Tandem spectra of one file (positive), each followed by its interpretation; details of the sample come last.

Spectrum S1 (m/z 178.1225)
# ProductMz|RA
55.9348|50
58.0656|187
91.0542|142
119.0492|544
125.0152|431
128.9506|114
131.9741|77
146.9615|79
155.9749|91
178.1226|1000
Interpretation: Likely formula C11H15NO ([M+H]+, ion C11H16NO+). Estimated probability 0.98. Retention time: 2.4 min.
Fragment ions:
- m/z 58.0656 C3H8N+
- m/z 91.0542 C7H7+ (loss of C4H9NO)
- m/z 119.0492 C8H7O+ (loss of C3H9N)
- m/z 178.1226 C11H16NO+ (precursor)

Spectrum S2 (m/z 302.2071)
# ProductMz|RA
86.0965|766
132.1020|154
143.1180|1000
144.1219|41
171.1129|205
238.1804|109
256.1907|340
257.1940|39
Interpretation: Likely formula C14H27N3O4 ([M+H]+, ion C14H28N3O4+). Estimated probability 0.96. Retention time: 2.8 min.
Structure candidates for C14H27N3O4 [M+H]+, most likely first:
- Gly-Ile-Ile, CCC(C)C(NC(=O)C(NC(=O)CN)C(C)CC)C(=O)O (0.17)
- Gly-Leu-Ile, CCC(C)C(NC(=O)C(CC(C)C)NC(=O)CN)C(=O)O (0.05)
- Gly-Ile-Leu, CCC(C)C(NC(=O)CN)C(=O)NC(CC(C)C)C(=O)O (0.04)
- not listed (0.74)
Fragment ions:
- m/z 86.0965 C5H12N+
- m/z 132.1020 C6H14NO2+
- m/z 143.1180 C7H15N2O+
- m/z 171.1129 C8H15N2O2+

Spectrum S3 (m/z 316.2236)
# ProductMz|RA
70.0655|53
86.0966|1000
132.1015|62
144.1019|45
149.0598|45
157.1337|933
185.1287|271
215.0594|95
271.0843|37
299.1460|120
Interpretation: Likely formula C15H29N3O4 ([M+H]+, ion C15H30N3O4+). Estimated probability 0.98. Retention time: 2.8 min.
Structure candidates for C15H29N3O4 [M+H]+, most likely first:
- Ala-Ile-Ile, CCC(C)C(NC(=O)C(NC(=O)C(C)N)C(C)CC)C(=O)O (0.08)
- Ala-Ile-Leu, CCC(C)C(NC(=O)C(C)N)C(=O)NC(CC(C)C)C(=O)O (0.06)
- Ala-Leu-Ile, CCC(C)C(NC(=O)C(CC(C)C)NC(=O)C(C)N)C(=O)O (0.05)
- Ala-Leu-Leu, CC(C)CC(NC(=O)C(CC(C)C)NC(=O)C(C)N)C(=O)O (0.03)
- not listed (0.78)
Fragment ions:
- m/z 70.0655 C4H8N+
- m/z 86.0966 C5H12N+
- m/z 132.1015 C6H14NO2+
- m/z 144.1019 C7H14NO2+
- m/z 149.0598 C9H9O2+
- m/z 157.1337 C8H17N2O+
- m/z 185.1287 C9H17N2O2+

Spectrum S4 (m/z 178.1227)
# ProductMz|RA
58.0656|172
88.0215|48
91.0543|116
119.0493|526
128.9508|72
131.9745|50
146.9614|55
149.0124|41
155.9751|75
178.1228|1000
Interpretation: Ion formula C11H16NO+; adduct and structure open. Estimated probability 1.00. Retention time: 2.8 min.
Structure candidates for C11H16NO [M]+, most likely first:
- (2-formylphenyl)methyl-trimethylazanium, C[N+](C)(C)Cc1ccccc1C=O (0.28)
- trimethyl(phenacyl)azanium, C[N+](C)(C)CC(=O)c1ccccc1 (0.17)
- (3-formylphenyl)methyl-trimethylazanium, C[N+](C)(C)Cc1cccc(C=O)c1 (0.11)
- (4-formylphenyl)methyl-trimethylazanium, C[N+](C)(C)Cc1ccc(C=O)cc1 (0.07)
- not listed (0.37)
Fragment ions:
- m/z 58.0656 C3H8N+
- m/z 91.0543 C7H7+ (loss of C4H9NO)
- m/z 119.0493 C8H7O+ (loss of C3H9N)
- m/z 178.1228 C11H16NO+ (precursor)

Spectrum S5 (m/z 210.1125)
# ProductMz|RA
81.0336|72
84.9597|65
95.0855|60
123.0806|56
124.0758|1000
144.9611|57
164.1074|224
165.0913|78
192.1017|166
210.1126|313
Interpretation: Likely formula C11H15NO3 ([M+H]+, ion C11H16NO3+). Estimated probability 0.76. Retention time: 2.9 min.
Fragment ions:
- m/z 81.0336 C5H5O+
- m/z 95.0855 C7H11+
- m/z 123.0806 C8H11O+ (loss of C3H5NO2)
- m/z 124.0758 C7H10NO+ (loss of C4H6O2)
- m/z 164.1074 C10H14NO+ (loss of CH2O2)
- m/z 165.0913 C10H13O2+ (loss of CH3NO)
- m/z 192.1017 C11H14NO2+ (loss of H2O)
- m/z 210.1126 C11H16NO3+ (precursor)

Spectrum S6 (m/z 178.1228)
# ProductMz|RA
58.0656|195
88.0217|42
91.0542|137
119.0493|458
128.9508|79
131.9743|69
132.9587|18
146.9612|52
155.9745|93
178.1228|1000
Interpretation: Ion formula C11H16NO+; adduct and structure open. Estimated probability 1.00. Retention time: 3.0 min.
Structure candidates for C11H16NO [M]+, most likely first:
- (2-formylphenyl)methyl-trimethylazanium, C[N+](C)(C)Cc1ccccc1C=O (0.28)
- trimethyl(phenacyl)azanium, C[N+](C)(C)CC(=O)c1ccccc1 (0.17)
- (3-formylphenyl)methyl-trimethylazanium, C[N+](C)(C)Cc1cccc(C=O)c1 (0.11)
- (4-formylphenyl)methyl-trimethylazanium, C[N+](C)(C)Cc1ccc(C=O)cc1 (0.07)
- not listed (0.37)
Fragment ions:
- m/z 58.0656 C3H8N+
- m/z 91.0542 C7H7+ (loss of C4H9NO)
- m/z 119.0493 C8H7O+ (loss of C3H9N)
- m/z 178.1228 C11H16NO+ (precursor)

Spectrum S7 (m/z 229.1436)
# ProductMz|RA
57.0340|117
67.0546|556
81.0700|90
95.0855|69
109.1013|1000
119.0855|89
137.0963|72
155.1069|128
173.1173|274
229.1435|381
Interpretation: Ion formula C12H21O4+; adduct and structure open. May be an in-source fragment. Estimated probability 1.00. Retention time: 3.1 min.
Fragment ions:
- m/z 57.0340 C3H5O+
- m/z 67.0546 C5H7+
- m/z 81.0700 C6H9+
- m/z 95.0855 C7H11+
- m/z 109.1013 C8H13+
- m/z 119.0855 C9H11+
- m/z 137.0963 C9H13O+ (loss of C3H8O3)
- m/z 155.1069 C9H15O2+ (loss of C3H6O2)
- m/z 173.1173 C9H17O3+ (loss of C3H4O)
- m/z 229.1435 C12H21O4+ (precursor)

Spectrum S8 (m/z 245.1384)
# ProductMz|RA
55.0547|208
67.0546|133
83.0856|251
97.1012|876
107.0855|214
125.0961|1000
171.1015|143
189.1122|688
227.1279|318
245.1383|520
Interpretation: Ion formula C12H21O5+; adduct and structure open. Estimated probability 0.99. Retention time: 3.1 min.
Fragment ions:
- m/z 55.0547 C4H7+
- m/z 67.0546 C5H7+
- m/z 83.0856 C6H11+
- m/z 97.1012 C7H13+
- m/z 107.0855 C8H11+
- m/z 125.0961 C8H13O+
- m/z 171.1015 C9H15O3+ (loss of C3H6O2)
- m/z 189.1122 C9H17O4+ (loss of C3H4O)
- m/z 227.1279 C12H19O4+ (loss of H2O)
- m/z 245.1383 C12H21O5+ (precursor)

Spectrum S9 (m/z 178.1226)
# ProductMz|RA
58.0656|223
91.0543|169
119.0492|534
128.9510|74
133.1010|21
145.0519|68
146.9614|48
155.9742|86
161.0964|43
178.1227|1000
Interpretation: Ion formula C11H16NO+; adduct and structure open. Estimated probability 1.00. Retention time: 3.2 min.
Structure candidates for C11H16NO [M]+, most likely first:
- (2-formylphenyl)methyl-trimethylazanium, C[N+](C)(C)Cc1ccccc1C=O (0.28)
- trimethyl(phenacyl)azanium, C[N+](C)(C)CC(=O)c1ccccc1 (0.17)
- (3-formylphenyl)methyl-trimethylazanium, C[N+](C)(C)Cc1cccc(C=O)c1 (0.11)
- (4-formylphenyl)methyl-trimethylazanium, C[N+](C)(C)Cc1ccc(C=O)cc1 (0.07)
- not listed (0.37)
Fragment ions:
- m/z 58.0656 C3H8N+
- m/z 91.0543 C7H7+ (loss of C4H9NO)
- m/z 119.0492 C8H7O+ (loss of C3H9N)
- m/z 161.0964 C11H13O+ (loss of NH3)
- m/z 178.1227 C11H16NO+ (precursor)

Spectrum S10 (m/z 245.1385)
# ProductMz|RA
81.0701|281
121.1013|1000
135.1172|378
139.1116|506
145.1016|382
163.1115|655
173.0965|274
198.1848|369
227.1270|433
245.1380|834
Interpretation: Likely formula C12H20O5 ([M+H]+, ion C12H21O5+). Estimated probability 0.90. Retention time: 3.4 min.
Structure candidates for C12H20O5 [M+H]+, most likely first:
- Pandangolide 1a, CC1CCCCCC(O)C(=O)C(O)CC(=O)O1 (0.09)
- 6-[5-(carboxymethyl)oxolan-2-yl]hexanoic acid, O=C(O)CCCCCC1CCC(CC(=O)O)O1 (0.05)
- O=C(O)CCCCCCCC1OC(=O)CC1O (0.03)
- not listed (0.83)
Fragment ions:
- m/z 81.0701 C6H9+
- m/z 121.1013 C9H13+
- m/z 135.1172 C10H15+
- m/z 139.1116 C9H15O+
- m/z 145.1016 C11H13+
- m/z 163.1115 C11H15O+ (loss of CH6O4)
- m/z 173.0965 C12H13O+ (loss of H8O4)
- m/z 227.1270 C12H19O4+ (loss of H2O)
- m/z 245.1380 C12H21O5+ (precursor)

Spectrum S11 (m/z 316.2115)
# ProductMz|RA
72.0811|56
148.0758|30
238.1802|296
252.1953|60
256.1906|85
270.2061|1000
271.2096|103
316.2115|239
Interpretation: Likely formula C16H29NO5 ([M+H]+, ion C16H30NO5+). Estimated probability 0.94. Retention time: 3.4 min.
Fragment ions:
- m/z 72.0811 C4H10N+
- m/z 238.1802 C14H24NO2+ (loss of C2H6O3)
- m/z 252.1953 C15H26NO2+ (loss of CH2O2 + H2O)
- m/z 256.1906 C14H26NO3+ (loss of C2H4O2)
- m/z 270.2061 C15H28NO3+ (loss of CH2O2)
- m/z 316.2115 C16H30NO5+ (precursor)

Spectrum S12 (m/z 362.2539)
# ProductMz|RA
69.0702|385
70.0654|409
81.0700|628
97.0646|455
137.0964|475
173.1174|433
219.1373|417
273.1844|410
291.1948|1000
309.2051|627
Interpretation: Ion formula C18H36NO6+; adduct and structure open. Estimated probability 1.00. Retention time: 3.5 min.
Fragment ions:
- m/z 69.0702 C5H9+
- m/z 81.0700 C6H9+
- m/z 97.0646 C6H9O+
- m/z 137.0964 C9H13O+
- m/z 173.1174 C9H17O3+
- m/z 273.1844 C18H25O2+ (loss of H11NO4)
- m/z 291.1948 C18H27O3+ (loss of H9NO3)
- m/z 309.2051 C18H29O4+ (loss of 2 H2O + NH3)

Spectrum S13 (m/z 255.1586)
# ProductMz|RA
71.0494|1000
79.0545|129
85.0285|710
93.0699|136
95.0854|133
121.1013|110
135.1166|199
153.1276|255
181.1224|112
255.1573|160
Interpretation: Ion formula C14H23O4+; adduct and structure open. Estimated probability 0.96. Retention time: 3.7 min.
Fragment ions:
- m/z 71.0494 C4H7O+
- m/z 79.0545 C6H7+
- m/z 85.0285 C4H5O2+
- m/z 93.0699 C7H9+
- m/z 95.0854 C7H11+
- m/z 121.1013 C9H13+
- m/z 135.1166 C10H15+
- m/z 153.1276 C10H17O+
- m/z 181.1224 C11H17O2+ (loss of C3H6O2)
- m/z 255.1573 C14H23O4+ (precursor)

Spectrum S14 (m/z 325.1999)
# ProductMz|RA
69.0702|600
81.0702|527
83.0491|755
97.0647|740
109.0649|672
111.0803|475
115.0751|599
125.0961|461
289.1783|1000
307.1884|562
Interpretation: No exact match. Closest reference: FA 18:3;O2 ([M+H-H2O]+ 293.2111), shifted by +31.9898 (+O2). Ion formula C18H29O5+. Treat the relationship as a lead only. Retention time: 3.8 min.
Fragment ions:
- m/z 69.0702 C5H9+
- m/z 81.0702 C6H9+
- m/z 83.0491 C5H7O+
- m/z 97.0647 C6H9O+
- m/z 109.0649 C7H9O+
- m/z 111.0803 C7H11O+
- m/z 115.0751 C6H11O2+
- m/z 125.0961 C8H13O+

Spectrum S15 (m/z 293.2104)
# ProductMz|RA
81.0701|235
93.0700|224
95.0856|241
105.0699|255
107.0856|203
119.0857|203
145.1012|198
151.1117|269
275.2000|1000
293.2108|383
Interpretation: Ion formula C18H29O3+; adduct and structure open. Estimated probability 1.00. Retention time: 4.0 min.
Fragment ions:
- m/z 81.0701 C6H9+
- m/z 93.0700 C7H9+
- m/z 95.0856 C7H11+
- m/z 105.0699 C8H9+
- m/z 107.0856 C8H11+
- m/z 119.0857 C9H11+
- m/z 145.1012 C11H13+
- m/z 151.1117 C10H15O+
- m/z 275.2000 C18H27O2+ (loss of H2O)
- m/z 293.2108 C18H29O3+ (precursor)

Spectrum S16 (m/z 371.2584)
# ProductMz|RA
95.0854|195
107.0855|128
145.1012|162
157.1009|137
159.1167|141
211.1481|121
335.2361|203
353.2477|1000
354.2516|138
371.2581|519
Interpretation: Ion formula C24H35O3+; adduct and structure open. Estimated probability 1.00. Retention time: 4.0 min.
Fragment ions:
- m/z 95.0854 C7H11+
- m/z 107.0855 C8H11+
- m/z 145.1012 C11H13+
- m/z 157.1009 C12H13+
- m/z 159.1167 C12H15+
- m/z 211.1481 C16H19+
- m/z 335.2361 C24H31O+ (loss of 2 H2O)
- m/z 353.2477 C24H33O2+ (loss of H2O)
- m/z 371.2581 C24H35O3+ (precursor)

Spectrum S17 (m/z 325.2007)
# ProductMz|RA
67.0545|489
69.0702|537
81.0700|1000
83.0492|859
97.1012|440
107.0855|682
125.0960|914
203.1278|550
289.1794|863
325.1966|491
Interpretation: Ion formula C18H29O5+; adduct and structure open. Estimated probability 1.00. Retention time: 4.0 min.
Fragment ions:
- m/z 67.0545 C5H7+
- m/z 69.0702 C5H9+
- m/z 81.0700 C6H9+
- m/z 83.0492 C5H7O+
- m/z 97.1012 C7H13+
- m/z 107.0855 C8H11+
- m/z 125.0960 C8H13O+
- m/z 203.1278 C10H19O4+
- m/z 289.1794 C18H25O3+ (loss of 2 H2O)

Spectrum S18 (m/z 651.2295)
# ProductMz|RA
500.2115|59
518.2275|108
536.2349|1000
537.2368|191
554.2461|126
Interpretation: Unknown. Retention time: 4.0 min.

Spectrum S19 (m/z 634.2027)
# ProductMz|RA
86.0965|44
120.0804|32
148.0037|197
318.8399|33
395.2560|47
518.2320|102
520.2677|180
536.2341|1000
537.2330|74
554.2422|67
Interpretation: Unknown. Retention time: 4.0 min.

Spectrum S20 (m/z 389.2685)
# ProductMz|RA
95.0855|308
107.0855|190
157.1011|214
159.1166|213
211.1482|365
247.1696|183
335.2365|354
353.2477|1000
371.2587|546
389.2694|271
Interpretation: Ion formula C24H37O4+; adduct and structure open. Class: Steroids and steroid derivatives. Estimated probability 1.00. Retention time: 4.1 min.
Fragment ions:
- m/z 95.0855 C7H11+
- m/z 107.0855 C8H11+
- m/z 157.1011 C12H13+
- m/z 159.1166 C12H15+
- m/z 211.1482 C16H19+
- m/z 247.1696 C16H23O2+
- m/z 335.2365 C24H31O+ (loss of 3 H2O)
- m/z 353.2477 C24H33O2+ (loss of 2 H2O)
- m/z 371.2587 C24H35O3+ (loss of H2O)
- m/z 389.2694 C24H37O4+ (precursor)

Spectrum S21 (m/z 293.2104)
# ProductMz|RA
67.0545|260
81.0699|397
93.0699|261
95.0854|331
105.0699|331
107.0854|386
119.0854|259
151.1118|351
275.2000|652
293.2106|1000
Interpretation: Ion formula C18H29O3+; adduct and structure open. Estimated probability 1.00. Retention time: 4.2 min.
Fragment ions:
- m/z 67.0545 C5H7+
- m/z 81.0699 C6H9+
- m/z 93.0699 C7H9+
- m/z 95.0854 C7H11+
- m/z 105.0699 C8H9+
- m/z 107.0854 C8H11+
- m/z 119.0854 C9H11+
- m/z 151.1118 C10H15O+
- m/z 275.2000 C18H27O2+ (loss of H2O)
- m/z 293.2106 C18H29O3+ (precursor)

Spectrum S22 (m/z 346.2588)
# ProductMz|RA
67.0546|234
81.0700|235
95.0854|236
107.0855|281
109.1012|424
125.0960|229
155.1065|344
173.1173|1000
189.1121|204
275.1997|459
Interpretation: Likely formula C18H32O5 ([M+NH4]+, ion C18H36NO5+). Estimated probability 0.98. Retention time: 4.2 min.
Fragment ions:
- m/z 67.0546 C5H7+
- m/z 81.0700 C6H9+
- m/z 95.0854 C7H11+
- m/z 107.0855 C8H11+
- m/z 109.1012 C8H13+
- m/z 125.0960 C8H13O+
- m/z 155.1065 C9H15O2+
- m/z 173.1173 C9H17O3+
- m/z 189.1121 C9H17O4+
- m/z 275.1997 C18H27O2+ (loss of H9NO3)

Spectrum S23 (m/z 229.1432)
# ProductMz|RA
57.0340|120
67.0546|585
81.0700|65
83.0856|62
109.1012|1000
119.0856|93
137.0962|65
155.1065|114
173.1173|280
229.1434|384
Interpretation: Likely formula C12H20O4 ([M+H]+, ion C12H21O4+). Estimated probability 0.96. Retention time: 4.2 min.
Fragment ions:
- m/z 57.0340 C3H5O+
- m/z 67.0546 C5H7+
- m/z 81.0700 C6H9+
- m/z 83.0856 C6H11+
- m/z 109.1012 C8H13+
- m/z 119.0856 C9H11+
- m/z 137.0962 C9H13O+ (loss of C3H8O3)
- m/z 155.1065 C9H15O2+ (loss of C3H6O2)
- m/z 173.1173 C9H17O3+ (loss of C3H4O)
- m/z 229.1434 C12H21O4+ (precursor)

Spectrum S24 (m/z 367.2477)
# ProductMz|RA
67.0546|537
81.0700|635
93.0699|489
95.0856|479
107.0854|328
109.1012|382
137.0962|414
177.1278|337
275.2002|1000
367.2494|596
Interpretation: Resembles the [M+H]+ spectrum of MG 18:3 (m/z 353.2686); the precursor differs by +O -H2. Ion C21H35O5+, neutral C21H34O5. Suggests CH2 oxidized to a carbonyl. The scaffold is a hypothesis. Retention time: 4.3 min.
Fragment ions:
- m/z 67.0546 C5H7+
- m/z 81.0700 C6H9+
- m/z 93.0699 C7H9+
- m/z 95.0856 C7H11+
- m/z 107.0854 C8H11+
- m/z 109.1012 C8H13+
- m/z 137.0962 C9H13O+
- m/z 177.1278 C12H17O+
- m/z 275.2002 C18H27O2+ (loss of C3H8O3)
- m/z 367.2494 C21H35O5+ (precursor)

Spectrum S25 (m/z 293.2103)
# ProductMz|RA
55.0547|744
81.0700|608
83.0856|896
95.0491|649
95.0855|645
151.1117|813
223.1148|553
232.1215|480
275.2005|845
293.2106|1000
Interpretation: Ion formula C18H29O3+; adduct and structure open. Estimated probability 1.00. Retention time: 4.4 min.
Fragment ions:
- m/z 55.0547 C4H7+
- m/z 81.0700 C6H9+
- m/z 83.0856 C6H11+
- m/z 95.0491 C6H7O+
- m/z 95.0855 C7H11+
- m/z 151.1117 C10H15O+
- m/z 275.2005 C18H27O2+ (loss of H2O)
- m/z 293.2106 C18H29O3+ (precursor)

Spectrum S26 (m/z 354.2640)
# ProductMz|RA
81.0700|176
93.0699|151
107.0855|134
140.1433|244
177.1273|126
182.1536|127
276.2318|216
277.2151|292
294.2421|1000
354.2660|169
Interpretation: Ion formula C20H36NO4+; adduct and structure open. Estimated probability 1.00. Retention time: 4.4 min.
Fragment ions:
- m/z 81.0700 C6H9+
- m/z 93.0699 C7H9+
- m/z 107.0855 C8H11+
- m/z 140.1433 C9H18N+
- m/z 177.1273 C12H17O+
- m/z 182.1536 C11H20NO+
- m/z 276.2318 C18H30NO+ (loss of C2H6O3)
- m/z 277.2151 C18H29O2+ (loss of C2H7NO2)
- m/z 294.2421 C18H32NO2+ (loss of C2H4O2)
- m/z 354.2660 C20H36NO4+ (precursor)

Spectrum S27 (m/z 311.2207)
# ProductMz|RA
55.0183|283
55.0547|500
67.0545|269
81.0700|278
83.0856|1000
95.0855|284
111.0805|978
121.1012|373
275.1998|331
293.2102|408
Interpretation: Ion formula C18H31O4+; adduct and structure open. Estimated probability 0.99. Retention time: 4.4 min.
Fragment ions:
- m/z 55.0183 C3H3O+
- m/z 55.0547 C4H7+
- m/z 67.0545 C5H7+
- m/z 81.0700 C6H9+
- m/z 83.0856 C6H11+
- m/z 95.0855 C7H11+
- m/z 111.0805 C7H11O+
- m/z 121.1012 C9H13+
- m/z 275.1998 C18H27O2+ (loss of 2 H2O)
- m/z 293.2102 C18H29O3+ (loss of H2O)

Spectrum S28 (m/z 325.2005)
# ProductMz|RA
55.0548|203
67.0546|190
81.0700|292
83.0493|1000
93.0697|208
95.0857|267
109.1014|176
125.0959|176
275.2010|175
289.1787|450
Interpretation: Ion formula C18H29O5+; adduct and structure open. Estimated probability 1.00. Retention time: 4.4 min.
Fragment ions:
- m/z 55.0548 C4H7+
- m/z 67.0546 C5H7+
- m/z 81.0700 C6H9+
- m/z 83.0493 C5H7O+
- m/z 93.0697 C7H9+
- m/z 95.0857 C7H11+
- m/z 109.1014 C8H13+
- m/z 125.0959 C8H13O+
- m/z 289.1787 C18H25O3+ (loss of 2 H2O)

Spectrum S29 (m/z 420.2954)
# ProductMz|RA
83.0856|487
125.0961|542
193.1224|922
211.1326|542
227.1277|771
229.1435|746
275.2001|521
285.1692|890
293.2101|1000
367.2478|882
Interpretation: Likely formula C21H38O7 ([M+NH4]+, ion C21H42NO7+). Estimated probability 0.98. Retention time: 4.5 min.
Fragment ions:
- m/z 83.0856 C6H11+
- m/z 125.0961 C8H13O+
- m/z 193.1224 C12H17O2+
- m/z 211.1326 C12H19O3+
- m/z 227.1277 C12H19O4+
- m/z 229.1435 C12H21O4+
- m/z 275.2001 C18H27O2+
- m/z 293.2101 C18H29O3+
- m/z 367.2478 C21H35O5+ (loss of 2 H2O + NH3)

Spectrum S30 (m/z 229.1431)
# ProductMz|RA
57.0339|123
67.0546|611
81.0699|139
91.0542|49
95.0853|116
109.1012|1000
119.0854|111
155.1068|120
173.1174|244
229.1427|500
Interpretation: Likely formula C12H20O4 ([M+H]+, ion C12H21O4+). Estimated probability 0.95. Retention time: 4.5 min.
Fragment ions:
- m/z 57.0339 C3H5O+
- m/z 67.0546 C5H7+
- m/z 81.0699 C6H9+
- m/z 91.0542 C7H7+
- m/z 95.0853 C7H11+
- m/z 109.1012 C8H13+
- m/z 119.0854 C9H11+
- m/z 155.1068 C9H15O2+ (loss of C3H6O2)
- m/z 173.1174 C9H17O3+ (loss of C3H4O)
- m/z 229.1427 C12H21O4+ (precursor)

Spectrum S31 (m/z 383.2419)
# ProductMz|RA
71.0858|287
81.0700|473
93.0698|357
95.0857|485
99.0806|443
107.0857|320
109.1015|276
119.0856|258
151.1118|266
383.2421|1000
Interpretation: Tentative composition C21H35O6+. Estimated probability 0.87. Retention time: 4.6 min.
Fragment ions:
- m/z 71.0858 C5H11+
- m/z 81.0700 C6H9+
- m/z 93.0698 C7H9+
- m/z 95.0857 C7H11+
- m/z 99.0806 C6H11O+
- m/z 107.0857 C8H11+
- m/z 109.1015 C8H13+
- m/z 119.0856 C9H11+
- m/z 151.1118 C10H15O+
- m/z 383.2421 C21H35O6+ (precursor)

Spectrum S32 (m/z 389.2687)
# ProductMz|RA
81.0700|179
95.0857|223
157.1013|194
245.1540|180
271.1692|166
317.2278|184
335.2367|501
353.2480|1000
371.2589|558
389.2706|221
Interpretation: Ion formula C24H37O4+; adduct and structure open. Class: Steroids and steroid derivatives. Estimated probability 1.00. Retention time: 4.6 min.
Fragment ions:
- m/z 81.0700 C6H9+
- m/z 95.0857 C7H11+
- m/z 157.1013 C12H13+
- m/z 245.1540 C16H21O2+
- m/z 271.1692 C18H23O2+
- m/z 317.2278 C24H29+ (loss of H8O4)
- m/z 335.2367 C24H31O+ (loss of 3 H2O)
- m/z 353.2480 C24H33O2+ (loss of 2 H2O)
- m/z 371.2589 C24H35O3+ (loss of H2O)
- m/z 389.2706 C24H37O4+ (precursor)

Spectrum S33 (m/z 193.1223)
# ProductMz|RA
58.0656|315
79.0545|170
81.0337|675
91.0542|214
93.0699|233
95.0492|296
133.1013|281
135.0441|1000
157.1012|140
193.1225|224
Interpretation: Ion formula C12H17O2+; adduct and structure open. Estimated probability 0.99. Retention time: 4.7 min.
Fragment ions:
- m/z 79.0545 C6H7+
- m/z 81.0337 C5H5O+
- m/z 91.0542 C7H7+
- m/z 93.0699 C7H9+
- m/z 95.0492 C6H7O+ (loss of C6H10O)
- m/z 133.1013 C10H13+ (loss of C2H4O2)
- m/z 135.0441 C8H7O2+ (loss of C4H10)
- m/z 157.1012 C12H13+ (loss of 2 H2O)
- m/z 193.1225 C12H17O2+ (precursor)

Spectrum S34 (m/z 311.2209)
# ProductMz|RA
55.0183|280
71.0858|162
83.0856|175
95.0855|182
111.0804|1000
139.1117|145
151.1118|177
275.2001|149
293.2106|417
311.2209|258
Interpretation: Ion formula C18H31O4+; adduct and structure open. Estimated probability 0.99. Retention time: 4.7 min.
Fragment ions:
- m/z 55.0183 C3H3O+
- m/z 71.0858 C5H11+
- m/z 83.0856 C6H11+
- m/z 95.0855 C7H11+
- m/z 111.0804 C7H11O+
- m/z 139.1117 C9H15O+
- m/z 151.1118 C10H15O+
- m/z 275.2001 C18H27O2+ (loss of 2 H2O)
- m/z 293.2106 C18H29O3+ (loss of H2O)
- m/z 311.2209 C18H31O4+ (precursor)

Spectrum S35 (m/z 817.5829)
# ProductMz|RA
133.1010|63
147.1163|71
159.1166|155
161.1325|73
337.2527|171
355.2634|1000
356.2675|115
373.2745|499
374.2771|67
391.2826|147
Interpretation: Ion formula C48H81O10+; adduct and structure open. Estimated probability 1.00. Retention time: 4.7 min.
Structure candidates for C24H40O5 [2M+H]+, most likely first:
- cholic acid, CC(CCC(=O)O)C1CCC2C3C(O)CC4CC(O)CCC4(C)C3CC(O)C12C (0.30)
- not listed (0.70)
Fragment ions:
- m/z 133.1010 C10H13+
- m/z 147.1163 C11H15+
- m/z 159.1166 C12H15+
- m/z 161.1325 C12H17+
- m/z 337.2527 C24H33O+
- m/z 355.2634 C24H35O2+
- m/z 373.2745 C24H37O3+
- m/z 391.2826 C24H39O4+

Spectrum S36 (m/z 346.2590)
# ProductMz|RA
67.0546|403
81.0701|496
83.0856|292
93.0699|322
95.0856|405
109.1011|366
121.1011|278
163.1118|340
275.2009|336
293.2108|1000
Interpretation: Likely formula C18H32O5 ([M+NH4]+, ion C18H36NO5+). Estimated probability 0.96. Retention time: 4.8 min.
Fragment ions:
- m/z 67.0546 C5H7+
- m/z 81.0701 C6H9+
- m/z 83.0856 C6H11+
- m/z 93.0699 C7H9+
- m/z 95.0856 C7H11+
- m/z 109.1011 C8H13+
- m/z 121.1011 C9H13+
- m/z 163.1118 C11H15O+
- m/z 275.2009 C18H27O2+ (loss of H9NO3)
- m/z 293.2108 C18H29O3+ (loss of 2 H2O + NH3)

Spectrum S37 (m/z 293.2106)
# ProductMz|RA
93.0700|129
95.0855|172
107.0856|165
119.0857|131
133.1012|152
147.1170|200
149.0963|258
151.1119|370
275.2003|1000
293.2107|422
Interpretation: Ion formula C18H29O3+; adduct and structure open. Estimated probability 1.00. Retention time: 4.8 min.
Fragment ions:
- m/z 93.0700 C7H9+
- m/z 95.0855 C7H11+
- m/z 107.0856 C8H11+
- m/z 119.0857 C9H11+
- m/z 133.1012 C10H13+
- m/z 147.1170 C11H15+
- m/z 149.0963 C10H13O+
- m/z 151.1119 C10H15O+
- m/z 275.2003 C18H27O2+ (loss of H2O)
- m/z 293.2107 C18H29O3+ (precursor)

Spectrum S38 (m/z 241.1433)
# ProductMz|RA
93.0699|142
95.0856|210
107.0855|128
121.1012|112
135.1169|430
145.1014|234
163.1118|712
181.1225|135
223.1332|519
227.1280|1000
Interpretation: Ion formula C13H21O4+; adduct and structure open. Estimated probability 1.00. Retention time: 4.8 min.
Fragment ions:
- m/z 93.0699 C7H9+
- m/z 95.0856 C7H11+
- m/z 107.0855 C8H11+
- m/z 121.1012 C9H13+
- m/z 135.1169 C10H15+
- m/z 145.1014 C11H13+ (loss of C2H8O4)
- m/z 163.1118 C11H15O+ (loss of C2H6O3)
- m/z 181.1225 C11H17O2+ (loss of C2H4O2)
- m/z 223.1332 C13H19O3+ (loss of H2O)
- m/z 227.1280 C12H19O4+ (loss of CH2)

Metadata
Source: Mus musculus
Acquired on: Q Exactive
Preparation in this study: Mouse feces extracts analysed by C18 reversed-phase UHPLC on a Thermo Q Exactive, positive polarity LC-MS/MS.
Medium: high-fat diet
Material: feces
Project: SEED - Fpr1
Keywords: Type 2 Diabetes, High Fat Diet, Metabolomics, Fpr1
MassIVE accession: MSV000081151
